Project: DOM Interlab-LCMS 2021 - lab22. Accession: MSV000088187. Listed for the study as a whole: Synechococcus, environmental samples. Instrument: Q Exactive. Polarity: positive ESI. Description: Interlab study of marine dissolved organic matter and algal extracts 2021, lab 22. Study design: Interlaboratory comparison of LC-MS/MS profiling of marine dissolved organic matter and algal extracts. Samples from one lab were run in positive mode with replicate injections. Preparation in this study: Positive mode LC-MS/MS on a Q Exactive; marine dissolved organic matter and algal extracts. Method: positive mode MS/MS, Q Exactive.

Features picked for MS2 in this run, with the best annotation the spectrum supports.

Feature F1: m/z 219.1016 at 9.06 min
131.0856 (6, C10H11+), 142.0777 (28, C11H10+•), 145.1011 (8, C11H13+), 157.1012 (100, C12H13+), 173.0961 (28, C12H13O+), 175.1118 (67, C12H15O+), 183.0806 (12, C13H11O+), 201.0910 (83, C13H13O2+), 203.1432 (6), 219.1016 (40, C13H15O3+ precursor)
Likely formula C13H14O3 ([M+H]+, ion C13H15O3+). Estimated probability 0.71.

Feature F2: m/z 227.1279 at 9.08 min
93.0700 (24, C7H9+), 95.0854 (41, C7H11+), 107.0856 (22, C8H11+), 121.1012 (26, C9H13+), 135.1167 (51, C10H15+), 145.1012 (19, C11H13+), 163.1118 (100, C11H15O+), 167.1068 (24, C10H15O2+), 181.1222 (33, C11H17O2+), 227.1277 (87, C12H19O4+ precursor)
Likely formula C12H18O4 ([M+H]+, ion C12H19O4+). Estimated probability 0.88.

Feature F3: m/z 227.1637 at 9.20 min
71.0492 (7, C4H7O+), 93.0699 (6, C7H9+), 107.0855 (9, C8H11+), 109.1012 (100, C8H13+), 121.1012 (12, C9H13+), 127.1118 (16, C8H15O+), 133.1012 (15, C10H13+), 149.1325 (21, C11H17+), 173.1326 (10, C13H17+), 191.1430 (14, C13H19O+)
Likely formula C13H22O3 ([M+H]+, ion C13H23O3+). Estimated probability 0.92.

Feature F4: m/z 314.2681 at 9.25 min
57.0701 (5, C4H9+), 87.0075 (4, C3H3O3+), 88.0757 (5, C4H10NO+), 95.0857 (5, C7H11+), 128.1433 (100, C8H18N+), 168.1384 (27, C10H18NO+), 186.1487 (49, C10H20NO2+), 205.7998 (4), 253.0559 (5), 268.2274 (4, C16H30NO2+)
The ion is C18H36NO3+. Estimated probability 0.99.

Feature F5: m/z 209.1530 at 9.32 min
67.0543 (6, C5H7+), 107.0855 (8, C8H11+), 109.1012 (100, C8H13+), 121.1012 (8, C9H13+), 127.1117 (6, C8H15O+), 149.1325 (18, C11H17+), 151.1117 (6, C10H15O+), 173.1325 (7, C13H17+), 191.1431 (14, C13H19O+), 209.1537 (6, C13H21O2+ precursor)
The ion is C13H21O2+. Estimated probability 1.00.

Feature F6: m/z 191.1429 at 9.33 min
105.0697 (16, C8H9+), 105.9630 (37), 107.0855 (20, C8H11+), 121.1011 (34, C9H13+), 133.1011 (36, C10H13+), 135.0804 (48, C9H11O+), 147.1168 (32, C11H15+), 149.1325 (47, C11H17+), 173.1325 (49, C13H17+), 191.1430 (100, C13H19O+ precursor)
Likely formula C13H18O ([M+H]+, ion C13H19O+). Estimated probability 0.82.
Possible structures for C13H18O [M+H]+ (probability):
- Damascenone, CC=CC(=O)C1=C(C)C=CCC1(C)C (0.16)
- 4-[(E)-but-2-enylidene]-3,5,5-trimethylcyclohex-2-en-1-one, CC=CC=C1C(C)=CC(=O)CC1(C)C (0.16)
- 1,5,9-trimethylbicyclo[4.3.1]deca-4,8-dien-3-one, CC1=CC(=O)CC2(C)CC1CC=C2C (0.06)
- 4,8,8a-trimethyl-1,4a,5,6-tetrahydronaphthalen-2-one, CC1=CC(=O)CC2(C)C(C)=CCCC12 (0.05)
- none of these (0.57)

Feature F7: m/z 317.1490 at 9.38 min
152.0710 (6, C8H10NO2+), 229.1337 (81, C14H17N2O+), 255.1496 (5, C16H19N2O+), 256.2277 (7), 257.1284 (100, C15H17N2O2+), 271.1439 (32, C16H19N2O2+), 285.1236 (18, C16H17N2O3+), 289.1545 (41, C16H21N2O3+), 299.1395 (27, C17H19N2O3+), 317.1502 (19, C17H21N2O4+ precursor)
The ion is C17H21N2O4+. Likely class: Tetrapyrroles and derivatives. Estimated probability 1.00.

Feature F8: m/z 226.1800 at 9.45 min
81.0699 (36, C6H9+), 83.0856 (31, C6H11+), 95.0855 (23, C7H11+), 97.1012 (20, C7H13+), 107.0856 (17, C8H11+), 121.1012 (20, C9H13+), 163.1481 (37, C12H19+), 180.1747 (72, C12H22N+), 198.1854 (15), 226.1801 (100, C13H24NO2+ precursor)
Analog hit: FA 13:1;O2 | [M+H-H2O]+ | delta -0.9840 | +HN -O. That gives C13H24NO2+. Most simply O replaced by NH (such as acid to amide), position undetermined. The scaffold is a hypothesis.

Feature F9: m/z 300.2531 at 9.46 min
95.0856 (11, C7H11+), 100.1122 (6, C6H14N+), 140.1070 (28, C8H14NO+), 172.1332 (100, C9H18NO2+), 300.2529 (6, C17H34NO3+ precursor)
The ion is C17H34NO3+. Estimated probability 0.95.

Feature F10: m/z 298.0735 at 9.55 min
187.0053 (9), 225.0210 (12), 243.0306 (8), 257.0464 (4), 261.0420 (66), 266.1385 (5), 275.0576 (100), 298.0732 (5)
Unknown.

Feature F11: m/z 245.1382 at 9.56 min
79.0542 (19, C6H7+), 81.0699 (21, C6H9+), 93.0699 (21, C7H9+), 121.1012 (97, C9H13+), 135.1168 (26, C10H15+), 139.1117 (48, C9H15O+), 163.1117 (50, C11H15O+), 181.1223 (20, C11H17O2+), 227.1277 (34, C12H19O4+), 245.1383 (100, C12H21O5+ precursor)
The ion is C12H21O5+. Estimated probability 1.00.

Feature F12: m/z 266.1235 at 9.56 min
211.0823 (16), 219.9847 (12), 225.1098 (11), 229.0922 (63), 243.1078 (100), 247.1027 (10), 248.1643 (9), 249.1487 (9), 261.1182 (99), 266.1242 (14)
Not annotated.

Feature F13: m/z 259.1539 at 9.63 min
93.0699 (12, C7H9+), 111.1168 (11, C8H15+), 121.1011 (54, C9H13+), 135.1167 (17, C10H15+), 139.1117 (35, C9H15O+), 145.1012 (12, C11H13+), 163.1116 (31, C11H15O+), 181.1221 (14, C11H17O2+), 227.1275 (23, C12H19O4+), 245.1382 (100, C12H21O5+)
Likely formula C13H22O5 ([M+H]+, ion C13H23O5+). Estimated probability 0.96.

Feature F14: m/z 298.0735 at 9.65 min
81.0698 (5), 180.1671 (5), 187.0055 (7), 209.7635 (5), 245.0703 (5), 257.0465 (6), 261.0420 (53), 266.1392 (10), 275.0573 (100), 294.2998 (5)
Unassigned.

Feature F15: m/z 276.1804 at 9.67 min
121.1012 (23, C9H13+), 139.1119 (14, C9H15O+), 163.1118 (13, C11H15O+), 181.1226 (5, C11H17O2+), 227.1279 (13, C12H19O4+), 245.1382 (100, C12H21O5+), 259.1542 (4, C13H23O5+)
The ion is C13H26NO5+. Estimated probability 1.00.

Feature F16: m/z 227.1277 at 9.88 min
83.0491 (32, C5H7O+), 95.0856 (27, C7H11+), 107.0855 (24, C8H11+), 109.1013 (33, C8H13+), 111.0441 (64, C6H7O2+), 135.1167 (43, C10H15+), 153.1274 (100, C10H17O+), 163.1115 (40, C11H15O+), 181.1222 (51, C11H17O2+), 227.1280 (53, C12H19O4+ precursor)
The ion is C12H19O4+. Estimated probability 1.00.

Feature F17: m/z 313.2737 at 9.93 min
57.0702 (55, C4H9+), 71.0856 (40, C5H11+), 81.0698 (11, C6H9+), 83.0856 (19, C6H11+), 85.1012 (45, C6H13+), 95.0857 (31, C7H11+), 109.1012 (20, C8H13+), 123.1168 (11, C9H15+), 282.2430 (19), 313.2723 (100, C19H37O3+ precursor)
The ion is C19H37O3+. Likely class: Glycerolipids. Estimated probability 1.00.

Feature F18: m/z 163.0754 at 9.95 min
79.0543 (4, C6H7+), 93.0700 (3, C7H9+), 105.0335 (22, C7H5O+), 105.0700 (3, C8H9+), 107.0855 (8, C8H11+), 121.1012 (4), 121.9579 (10), 135.1169 (3), 139.9684 (4), 163.0754 (100, C10H11O2+ precursor)
The ion is C10H11O2+. Estimated probability 1.00.
Possible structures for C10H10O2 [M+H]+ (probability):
- Allyl benzoate, C=CCOC(=O)c1ccccc1 (0.38)
- Benzoylacetone, CC(=O)CC(=O)c1ccccc1 (0.10)
- cyclopropyl benzoate, O=C(OC1CC1)c1ccccc1 (0.06)
- none of these (0.46)

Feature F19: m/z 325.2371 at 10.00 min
81.0699 (38, C6H9+), 93.0699 (18, C7H9+), 95.0855 (40, C7H11+), 97.1014 (21, C7H13+), 107.0858 (22, C8H11+), 109.1013 (49, C8H13+), 121.1011 (42, C9H13+), 125.0962 (100, C8H13O+), 251.2009 (29, C16H27O2+), 325.2371 (39, C19H33O4+ precursor)
The ion is C19H33O4+. Estimated probability 0.99.

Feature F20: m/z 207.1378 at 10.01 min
95.0491 (14, C6H7O+), 109.0648 (29, C7H9O+), 111.0804 (22, C7H11O+), 147.1168 (13, C11H15+), 149.0961 (11, C10H13O+), 151.0753 (56, C9H11O2+), 165.1272 (18, C11H17O+), 166.0499 (11), 189.1274 (23, C13H17O+), 207.1380 (100, C13H19O2+ precursor)
The ion is C13H19O2+. Estimated probability 1.00.

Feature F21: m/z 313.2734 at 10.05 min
57.0338 (18, C3H5O+), 57.0702 (38, C4H9+), 71.0855 (29, C5H11+), 81.0699 (22, C6H9+), 85.1012 (25, C6H13+), 95.0856 (24, C7H11+), 211.2175 (17), 257.2477 (9, C16H33O2+), 282.2429 (18), 313.2732 (100, C19H37O3+ precursor)
The ion is C19H37O3+. Likely class: Glycerolipids. Estimated probability 1.00.

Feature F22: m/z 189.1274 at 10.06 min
119.0855 (12, C9H11+), 133.1013 (7, C10H13+), 147.0804 (4, C10H11O+), 147.1168 (11, C11H15+), 156.0932 (6, C12H12+•), 161.0959 (3, C11H13O+), 161.1323 (8, C12H17+), 171.1166 (23, C13H15+), 174.1039 (13, C12H14O+•), 189.1273 (100, C13H17O+ precursor)
The ion is C13H17O+. May be an in-source fragment. Estimated probability 1.00.

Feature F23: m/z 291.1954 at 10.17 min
95.0856 (17, C7H11+), 105.0701 (10, C8H9+), 117.0698 (10, C9H9+), 119.0856 (17, C9H11+), 133.1013 (17, C10H13+), 145.1013 (10, C11H13+), 149.0962 (17, C10H13O+), 245.1896 (9, C17H25O+), 273.1847 (59, C18H25O2+), 291.1954 (100, C18H27O3+ precursor)
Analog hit: FA 18:2;O3 | [M+H-2H2O]+ | delta -2.0157 | -H2. That gives C18H27O3+. The link is tentative.

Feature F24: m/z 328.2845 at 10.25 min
69.0699 (4, C5H9+), 95.0855 (10, C7H11+), 109.1012 (7, C8H13+), 128.1435 (7, C8H18N+), 140.1069 (17, C8H14NO+), 142.1591 (30, C9H20N+), 154.1226 (30, C9H16NO+), 172.1332 (52, C9H18NO2+), 186.1488 (100, C10H20NO2+), 328.2846 (7, C19H38NO3+ precursor)
The ion is C19H38NO3+. Estimated probability 0.99.

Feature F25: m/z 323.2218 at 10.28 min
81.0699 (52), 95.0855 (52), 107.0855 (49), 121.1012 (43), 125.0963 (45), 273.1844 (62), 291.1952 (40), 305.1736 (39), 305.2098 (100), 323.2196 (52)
Unassigned.

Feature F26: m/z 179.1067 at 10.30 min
91.0542 (8, C7H7+), 93.0699 (19, C7H9+), 105.0699 (12, C8H9+), 107.0855 (37, C8H11+), 115.0114 (8), 121.0647 (15, C8H9O+), 133.0220 (6), 133.1011 (71, C10H13+), 161.0960 (65, C11H13O+), 179.1066 (100, C11H15O2+ precursor)
The ion is C11H15O2+. Estimated probability 1.00.

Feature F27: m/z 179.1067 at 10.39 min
91.0543 (9, C7H7+), 93.0699 (19, C7H9+), 105.0699 (13, C8H9+), 107.0855 (38, C8H11+), 115.0115 (11), 121.0648 (16, C8H9O+), 133.0220 (7), 133.1012 (74, C10H13+), 161.0961 (73, C11H13O+), 179.1067 (100, C11H15O2+ precursor)
The ion is C11H15O2+. Estimated probability 1.00.

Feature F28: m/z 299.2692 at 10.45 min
56.0498 (26, C3H6N+), 58.0654 (100, C3H8N+), 70.0651 (6, C4H8N+), 72.0808 (16, C4H10N+), 74.0600 (12, C3H8NO+), 86.0600 (8, C4H8NO+), 99.0917 (20, C5H11N2+), 117.1022 (9, C5H13N2O+), 268.2633 (22), 299.2693 (54, C17H35N2O2+ precursor)
The ion is C17H35N2O2+. Estimated probability 0.96.

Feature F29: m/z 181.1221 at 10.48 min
81.0698 (2, C6H9+), 93.0698 (3, C7H9+), 95.0855 (5, C7H11+), 107.0855 (10, C8H11+), 121.1011 (7, C9H13+), 135.1168 (20, C10H15+), 139.0753 (4, C8H11O2+), 145.1012 (4, C11H13+), 163.1116 (17, C11H15O+), 181.1222 (100, C11H17O2+ precursor)
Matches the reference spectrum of Dihydroactinidiolide. Formula C11H16O2, ion [M+H]+, structure CC1(C)CCCC2(C)OC(=O)C=C12. Isomers are not excluded. Compound class: Benzofurans.

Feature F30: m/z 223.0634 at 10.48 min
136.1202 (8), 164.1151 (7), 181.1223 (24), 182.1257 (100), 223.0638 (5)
Not annotated.

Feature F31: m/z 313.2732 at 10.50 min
57.0338 (14, C3H5O+), 57.0702 (37, C4H9+), 71.0855 (35, C5H11+), 81.0698 (19, C6H9+), 83.0855 (18, C6H11+), 85.1012 (26, C6H13+), 95.0855 (22, C7H11+), 109.1012 (13, C8H13+), 282.2430 (10), 313.2732 (100, C19H37O3+ precursor)
The ion is C19H37O3+. Likely class: Glycerolipids. Estimated probability 1.00.

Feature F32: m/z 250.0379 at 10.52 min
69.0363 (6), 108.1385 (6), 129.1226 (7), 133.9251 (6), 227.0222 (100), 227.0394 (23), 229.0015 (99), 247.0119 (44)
Not annotated.

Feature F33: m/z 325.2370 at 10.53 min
81.0699 (50, C6H9+), 85.1012 (39, C6H13+), 95.0855 (32, C7H11+), 113.0960 (51, C7H13O+), 125.0961 (46, C8H13O+), 141.1273 (73, C9H17O+), 155.1066 (100, C9H15O2+), 223.2056 (56, C15H27O+), 251.2006 (28, C16H27O2+), 325.2375 (45, C19H33O4+ precursor)
The ion is C19H33O4+. Estimated probability 0.99.

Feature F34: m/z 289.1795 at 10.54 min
57.0338 (9, C3H5O+), 105.0699 (10, C8H9+), 107.0854 (11, C8H11+), 119.0855 (18, C9H11+), 121.1011 (9, C9H13+), 133.1015 (21, C10H13+), 161.0962 (11, C11H13O+), 253.1589 (22, C18H21O+), 271.1689 (47, C18H23O2+), 289.1796 (100, C18H25O3+ precursor)
The ion is C18H25O3+. Estimated probability 1.00.

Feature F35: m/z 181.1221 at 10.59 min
81.0699 (2, C6H9+), 93.0699 (3, C7H9+), 95.0855 (5, C7H11+), 107.0855 (9, C8H11+), 121.1012 (7, C9H13+), 135.1168 (19, C10H15+), 139.0754 (4, C8H11O2+), 145.1012 (4, C11H13+), 163.1117 (16, C11H15O+), 181.1223 (100, C11H17O2+ precursor)
Neutral formula C11H16O2 ([M+H]+); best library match Dihydroactinidiolide, SMILES CC1(C)CCCC2(C)OC(=O)C=C12. (Organoheterocyclic compounds > Benzofurans)

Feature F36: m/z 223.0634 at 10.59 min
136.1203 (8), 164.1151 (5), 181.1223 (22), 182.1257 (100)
No confident match or formula.

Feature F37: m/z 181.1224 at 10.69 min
93.0699 (3, C7H9+), 95.0855 (6, C7H11+), 107.0855 (9, C8H11+), 116.9719 (5), 121.1012 (8, C9H13+), 135.1168 (19, C10H15+), 139.0754 (4, C8H11O2+), 145.1012 (4, C11H13+), 163.1117 (17, C11H15O+), 181.1223 (100, C11H17O2+ precursor)
[M+H]+, C11H16O2, CC1(C)CCCC2(C)OC(=O)C=C12, Dihydroactinidiolide [level 2]. (Organoheterocyclic compounds / Benzofurans)

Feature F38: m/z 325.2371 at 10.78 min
81.0699 (100, C6H9+), 93.0699 (58, C7H9+), 95.0856 (76, C7H11+), 107.0857 (69, C8H11+), 109.1012 (74, C8H13+), 121.1013 (83, C9H13+), 125.0962 (51, C8H13O+), 139.1119 (76, C9H15O+), 205.1954 (54, C15H25+), 325.2374 (68, C19H33O4+ precursor)
The ion is C19H33O4+. Estimated probability 0.99.
